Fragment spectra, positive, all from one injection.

{"title": 1, "precursorMz": 153.1275, "chargeState": "1+", "mz": [79.0612, 95.0799, 97.0622, 107.0867, 108.0933, 117.0928, 135.1166, 135.1546, 136.1236, 153.1279], "intensity": [156, 96, 105, 190, 94, 96, 377, 129, 100, 999], "annotation": ["", "", "", "C8H11+ (C2H6O lost)", "", "", "C10H15+ (H2O lost)", "", "", "C10H17O+ precursor"]}
Call: Likely formula C10H16O ([M+H]+, ion C10H17O+). Retention time: 313 s.
Candidates for C10H16O [M+H]+, with the chance of each: Pulegone, CC(C)=C1CCC(C)CC1=O (23%); something else (77%)

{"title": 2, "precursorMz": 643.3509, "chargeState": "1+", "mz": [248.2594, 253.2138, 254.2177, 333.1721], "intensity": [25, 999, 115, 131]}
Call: The ion is C28H60NaO10S2+. Retention time: 336 s.
Candidates for C14H30O5S [2M+Na]+, with the chance of each: C12-ae1s (tentative), CCCCCCCCCCCCOCCOS(=O)(=O)O (30%); something else (70%)

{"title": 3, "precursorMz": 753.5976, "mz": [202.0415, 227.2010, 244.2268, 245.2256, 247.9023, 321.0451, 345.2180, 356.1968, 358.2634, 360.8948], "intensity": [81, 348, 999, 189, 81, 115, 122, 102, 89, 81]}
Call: No confident match or formula. Retention time: 321 s.

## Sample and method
Organism listed for the study: Homo sapiens
Instrument: maXis
Preparation in this study: Products extracted in 50:50 ethanol/water, dried, resuspended with internal standards (fluconazole, amitriptyline); UPLC C18 column, maXis Q-TOF, positive ESI, data-dependent MS/MS, m/z 80-2000.
Method: UPLC-Q-TOF maXis positive mode
Material: personal beauty product
Title: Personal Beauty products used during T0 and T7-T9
